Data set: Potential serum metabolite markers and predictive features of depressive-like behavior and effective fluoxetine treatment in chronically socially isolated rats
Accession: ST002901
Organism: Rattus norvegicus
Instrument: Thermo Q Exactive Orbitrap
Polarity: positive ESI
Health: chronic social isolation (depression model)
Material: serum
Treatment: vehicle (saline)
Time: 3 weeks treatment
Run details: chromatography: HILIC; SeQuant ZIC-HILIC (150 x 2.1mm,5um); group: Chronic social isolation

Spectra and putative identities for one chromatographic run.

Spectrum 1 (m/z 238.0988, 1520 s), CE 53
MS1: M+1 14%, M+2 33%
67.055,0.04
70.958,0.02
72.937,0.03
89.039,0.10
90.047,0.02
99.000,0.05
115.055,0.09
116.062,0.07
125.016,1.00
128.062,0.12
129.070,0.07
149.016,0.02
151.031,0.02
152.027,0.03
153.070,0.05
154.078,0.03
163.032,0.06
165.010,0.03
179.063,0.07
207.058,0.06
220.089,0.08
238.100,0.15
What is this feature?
Neutral formula C13H16ClNO ([M+H]+); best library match Ketamine, SMILES CNC1(c2ccccc2Cl)CCCCC1=O. Class: Benzenoids > Benzene and substituted derivatives.
Fragment ions: 67.055 C5H7+ (loss of C8H10ClNO) | 89.039 C7H5+ (loss of C6H12ClNO) | 99.000 C5H4Cl+ (loss of C8H13NO) | 115.055 C9H7+ (loss of C4H10ClNO) | 125.016 C7H6Cl+ chlorobenzyl | 128.062 C10H8+• | 129.070 C10H9+ (loss of C3H8ClNO) | 149.016 C9H6Cl+ (loss of C4H11NO) | 151.031 C9H8Cl+ (loss of C4H9NO) | 152.027 C8H7ClN+ (loss of C5H10O) | 163.032 C10H8Cl+ (loss of C3H9NO) | 165.010 C9H6ClO+ (loss of C4H11N) | 238.100 C13H17ClNO+ (precursor)

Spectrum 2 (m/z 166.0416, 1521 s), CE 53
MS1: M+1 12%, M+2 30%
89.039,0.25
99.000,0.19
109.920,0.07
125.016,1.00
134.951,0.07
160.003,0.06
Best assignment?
The ion is C9H9ClN+. Class: Benzene and substituted derivatives.
Fragment ions: 89.039 C7H5+ (loss of C2H4ClN) | 99.000 C5H4Cl+ (loss of C4H5N) | 125.016 C7H6Cl+ (loss of C2H3N)

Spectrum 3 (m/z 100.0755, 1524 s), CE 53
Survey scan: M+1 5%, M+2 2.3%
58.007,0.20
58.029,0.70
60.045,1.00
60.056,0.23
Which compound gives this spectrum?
The ion is C5H10NO+.
Fragment ions: 58.029 C2H4NO+ (loss of C3H6) | 60.045 C2H6NO+ (loss of C3H4)

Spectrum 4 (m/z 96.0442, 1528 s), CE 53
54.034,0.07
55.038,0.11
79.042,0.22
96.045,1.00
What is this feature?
The ion is C5H6NO+. May be an in-source fragment.
Fragment ions: 54.034 C3H4N+ (loss of C2H2O) | 79.042 C5H5N+• | 96.045 C5H6NO+ (precursor)

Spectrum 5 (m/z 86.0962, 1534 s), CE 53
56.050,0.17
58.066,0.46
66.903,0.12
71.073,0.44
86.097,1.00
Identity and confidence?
The ion is C5H12N+. Class: Organonitrogen compounds.
Fragment ions: 56.050 C3H6N+ (loss of C2H6) | 58.066 C3H8N+ (loss of C2H4) | 86.097 C5H12N+ (precursor)

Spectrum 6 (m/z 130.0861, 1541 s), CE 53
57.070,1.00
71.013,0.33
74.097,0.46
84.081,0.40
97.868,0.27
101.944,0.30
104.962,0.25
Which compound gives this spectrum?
C6H12NO2+; most likely C6H11NO2 as [M+H]+. No structure assigned.
Fragment ions: 57.070 C4H9+ (loss of C2H3NO2) | 71.013 C3H3O2+ (loss of C3H9N) | 74.097 C4H12N+ (loss of C2O2) | 84.081 C5H10N+ (loss of CH2O2)
Possible structures for C6H11NO2 [M+H]+ (probability): Pipecolic acid, O=C(O)C1CCCCN1: 0.21 | 2-imino-4-methylpentanoic acid, CC(C)CC(=N)C(=O)O: 0.03 | something else: 0.76

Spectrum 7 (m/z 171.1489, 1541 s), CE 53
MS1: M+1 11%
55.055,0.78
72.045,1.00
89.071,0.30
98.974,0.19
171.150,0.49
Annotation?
C9H19N2O+; most likely C9H18N2O as [M+H]+. No structure assigned.
Fragment ions: 55.055 C4H7+ (loss of C5H12N2O) | 72.045 C3H6NO+ (loss of C6H13N) | 89.071 C3H9N2O+ (loss of C6H10) | 171.150 C9H19N2O+ (precursor)
Possible structures for C9H18N2O [M+H]+ (probability): 3-Cyclohexyl-1,1-dimethylurea, CN(C)C(=O)NC1CCCCC1: 0.33 | N,N,4,4,6-pentamethyl-5,6-dihydro-1,3-oxazin-2-amine, CC1CC(C)(C)N=C(N(C)C)O1: 0.05 | something else: 0.62

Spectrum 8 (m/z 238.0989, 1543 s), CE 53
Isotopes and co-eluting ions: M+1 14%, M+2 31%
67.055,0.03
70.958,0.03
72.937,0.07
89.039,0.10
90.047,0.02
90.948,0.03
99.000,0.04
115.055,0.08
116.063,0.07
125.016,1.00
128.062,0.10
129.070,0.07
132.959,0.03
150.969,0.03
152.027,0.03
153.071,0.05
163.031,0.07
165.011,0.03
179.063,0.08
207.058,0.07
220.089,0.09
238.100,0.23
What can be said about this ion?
The ion is C13H17ClNO+. Class: Benzene and substituted derivatives.
Fragment ions: 89.039 C7H5+ (loss of C6H12ClNO) | 115.055 C9H7+ (loss of C4H10ClNO) | 125.016 C7H6Cl+ (loss of C6H11NO) | 128.062 C10H8+• | 129.070 C10H9+ (loss of C3H8ClNO) | 163.031 C10H8Cl+ (loss of C3H9NO) | 179.063 C11H12Cl+ (loss of C2H5NO) | 207.058 C12H12ClO+ (loss of CH5N) | 220.089 C13H15ClN+ (loss of H2O) | 238.100 C13H17ClNO+ (precursor)

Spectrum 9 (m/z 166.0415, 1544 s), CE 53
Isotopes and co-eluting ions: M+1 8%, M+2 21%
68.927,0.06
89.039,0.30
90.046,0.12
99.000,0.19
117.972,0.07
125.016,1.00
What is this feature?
The ion is C9H9ClN+. Class: Benzene and substituted derivatives.
Fragment ions: 89.039 C7H5+ (loss of C2H4ClN) | 90.046 C7H6+• | 99.000 C5H4Cl+ (loss of C4H5N) | 125.016 C7H6Cl+ (loss of C2H3N)

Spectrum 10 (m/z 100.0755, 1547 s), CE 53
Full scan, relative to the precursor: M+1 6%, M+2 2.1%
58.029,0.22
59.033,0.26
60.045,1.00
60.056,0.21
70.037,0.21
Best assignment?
The ion is C5H10NO+.
Fragment ions: 58.029 C2H4NO+ (loss of C3H6) | 60.045 C2H6NO+ (loss of C3H4)

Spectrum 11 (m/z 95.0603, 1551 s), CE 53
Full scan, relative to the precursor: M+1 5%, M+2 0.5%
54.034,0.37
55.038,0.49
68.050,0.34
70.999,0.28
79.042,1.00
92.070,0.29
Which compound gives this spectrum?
The ion is C5H7N2+.
Fragment ions: 54.034 C3H4N+ (loss of C2H3N) | 68.050 C4H6N+ (loss of HCN) | 79.042 C5H5N+•

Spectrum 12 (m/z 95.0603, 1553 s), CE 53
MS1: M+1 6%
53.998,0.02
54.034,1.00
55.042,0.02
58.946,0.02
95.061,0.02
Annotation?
The ion is C5H7N2+.
Fragment ions: 54.034 C3H4N+ (loss of C2H3N) | 95.061 C5H7N2+ (precursor)

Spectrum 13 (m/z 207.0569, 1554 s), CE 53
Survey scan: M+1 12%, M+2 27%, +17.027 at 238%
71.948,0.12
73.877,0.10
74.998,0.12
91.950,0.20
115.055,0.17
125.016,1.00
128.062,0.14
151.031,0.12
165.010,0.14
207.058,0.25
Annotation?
Tentative composition C12H12ClO+.
Fragment ions: 115.055 C9H7+ (loss of C3H5ClO) | 125.016 C7H6Cl+ (loss of C5H6O) | 128.062 C10H8+• | 151.031 C9H8Cl+ (loss of C3H4O) | 165.010 C9H6ClO+ (loss of C3H6) | 207.058 C12H12ClO+ (precursor)

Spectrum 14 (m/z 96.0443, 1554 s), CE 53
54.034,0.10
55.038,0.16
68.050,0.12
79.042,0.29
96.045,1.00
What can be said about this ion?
The ion is C5H6NO+. May be an in-source fragment.
Fragment ions: 54.034 C3H4N+ (loss of C2H2O) | 68.050 C4H6N+ (loss of CO) | 79.042 C5H5N+• | 96.045 C5H6NO+ (precursor)

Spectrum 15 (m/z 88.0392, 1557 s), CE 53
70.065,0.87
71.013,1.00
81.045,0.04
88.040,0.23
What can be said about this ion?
The ion is C3H6NO2+.
Fragment ions: 71.013 C3H3O2+ (loss of NH3) | 88.040 C3H6NO2+ (precursor)

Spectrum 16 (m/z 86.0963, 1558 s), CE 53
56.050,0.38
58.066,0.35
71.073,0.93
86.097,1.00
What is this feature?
The ion is C5H12N+. Class: Organonitrogen compounds.
Fragment ions: 56.050 C3H6N+ (loss of C2H6) | 58.066 C3H8N+ (loss of C2H4) | 86.097 C5H12N+ (precursor)

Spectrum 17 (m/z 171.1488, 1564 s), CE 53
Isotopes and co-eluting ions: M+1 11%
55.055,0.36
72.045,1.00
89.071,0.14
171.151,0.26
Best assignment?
C9H19N2O+; most likely C9H18N2O as [M+H]+. No structure assigned.
Fragment ions: 55.055 C4H7+ (loss of C5H12N2O) | 72.045 C3H6NO+ (loss of C6H13N) | 89.071 C3H9N2O+ (loss of C6H10) | 171.151 C9H19N2O+ (precursor)
Possible structures for C9H18N2O [M+H]+ (probability): 3-Cyclohexyl-1,1-dimethylurea, CN(C)C(=O)NC1CCCCC1: 0.33 | N,N,4,4,6-pentamethyl-5,6-dihydro-1,3-oxazin-2-amine, CC1CC(C)(C)N=C(N(C)C)O1: 0.05 | something else: 0.62

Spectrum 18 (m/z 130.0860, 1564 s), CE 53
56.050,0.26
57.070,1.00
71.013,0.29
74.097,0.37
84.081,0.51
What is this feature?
The ion is C6H12NO2+.
Fragment ions: 56.050 C3H6N+ (loss of C3H6O2) | 57.070 C4H9+ (loss of C2H3NO2) | 71.013 C3H3O2+ (loss of C3H9N) | 74.097 C4H12N+ (loss of C2O2) | 84.081 C5H10N+ (loss of CH2O2)
Possible structures for C6H11NO2 [M+H]+ (probability): Pipecolic acid, O=C(O)C1CCCCN1: 0.34 | something else: 0.66

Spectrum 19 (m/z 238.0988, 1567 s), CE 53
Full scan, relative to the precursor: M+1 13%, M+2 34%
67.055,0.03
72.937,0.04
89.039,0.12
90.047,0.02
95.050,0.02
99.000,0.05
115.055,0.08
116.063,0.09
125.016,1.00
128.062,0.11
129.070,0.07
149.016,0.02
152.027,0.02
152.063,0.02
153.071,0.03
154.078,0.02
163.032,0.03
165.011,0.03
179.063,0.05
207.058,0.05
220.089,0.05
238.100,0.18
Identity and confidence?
[M+H]+, C13H16ClNO, CNC1(c2ccccc2Cl)CCCCC1=O, Ketamine [level 2]. Class: Benzene and substituted derivatives.
Fragment ions: 67.055 C5H7+ (loss of C8H10ClNO) | 89.039 C7H5+ (loss of C6H12ClNO) | 99.000 C5H4Cl+ (loss of C8H13NO) | 115.055 C9H7+ (loss of C4H10ClNO) | 125.016 C7H6Cl+ chlorobenzyl | 128.062 C10H8+• | 129.070 C10H9+ (loss of C3H8ClNO) | 149.016 C9H6Cl+ (loss of C4H11NO) | 152.027 C8H7ClN+ (loss of C5H10O) | 163.032 C10H8Cl+ (loss of C3H9NO) | 165.011 C9H6ClO+ (loss of C4H11N) | 238.100 C13H17ClNO+ (precursor)

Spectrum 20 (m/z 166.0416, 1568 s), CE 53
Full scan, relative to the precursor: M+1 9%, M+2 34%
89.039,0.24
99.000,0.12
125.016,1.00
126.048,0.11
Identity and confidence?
The ion is C9H9ClN+. Class: Benzene and substituted derivatives.
Fragment ions: 89.039 C7H5+ (loss of C2H4ClN) | 99.000 C5H4Cl+ (loss of C4H5N) | 125.016 C7H6Cl+ (loss of C2H3N)

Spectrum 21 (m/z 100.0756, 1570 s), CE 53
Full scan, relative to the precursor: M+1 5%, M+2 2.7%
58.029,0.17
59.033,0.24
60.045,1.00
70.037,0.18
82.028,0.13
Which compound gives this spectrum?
The ion is C5H10NO+.
Fragment ions: 58.029 C2H4NO+ (loss of C3H6) | 60.045 C2H6NO+ (loss of C3H4)

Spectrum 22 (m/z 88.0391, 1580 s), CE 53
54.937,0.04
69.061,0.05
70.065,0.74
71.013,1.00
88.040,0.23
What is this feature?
The ion is C3H6NO2+.
Fragment ions: 71.013 C3H3O2+ (loss of NH3) | 88.040 C3H6NO2+ (precursor)

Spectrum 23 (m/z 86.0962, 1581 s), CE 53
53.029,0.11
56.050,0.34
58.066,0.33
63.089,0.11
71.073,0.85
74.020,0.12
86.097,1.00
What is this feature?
The ion is C5H12N+. Class: Organonitrogen compounds.
Fragment ions: 56.050 C3H6N+ (loss of C2H6) | 58.066 C3H8N+ (loss of C2H4) | 86.097 C5H12N+ (precursor)

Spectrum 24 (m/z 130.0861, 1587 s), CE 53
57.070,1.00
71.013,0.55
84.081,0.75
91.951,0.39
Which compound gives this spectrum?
The ion is C6H12NO2+.
Fragment ions: 57.070 C4H9+ (loss of C2H3NO2) | 71.013 C3H3O2+ (loss of C3H9N) | 84.081 C5H10N+ (loss of CH2O2)
Possible structures for C6H11NO2 [M+H]+ (probability): Pipecolic acid, O=C(O)C1CCCCN1: 0.10 | something else: 0.90

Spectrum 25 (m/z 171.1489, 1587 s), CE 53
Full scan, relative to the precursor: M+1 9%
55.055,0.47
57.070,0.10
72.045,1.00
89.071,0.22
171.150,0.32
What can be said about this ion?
C9H19N2O+; most likely C9H18N2O as [M+H]+. No structure assigned.
Fragment ions: 55.055 C4H7+ (loss of C5H12N2O) | 57.070 C4H9+ (loss of C5H10N2O) | 72.045 C3H6NO+ (loss of C6H13N) | 89.071 C3H9N2O+ (loss of C6H10) | 171.150 C9H19N2O+ (precursor)
Possible structures for C9H18N2O [M+H]+ (probability): 3-Cyclohexyl-1,1-dimethylurea, CN(C)C(=O)NC1CCCCC1: 0.10 | N,N,4,4,6-pentamethyl-5,6-dihydro-1,3-oxazin-2-amine, CC1CC(C)(C)N=C(N(C)C)O1: 0.09 | something else: 0.81
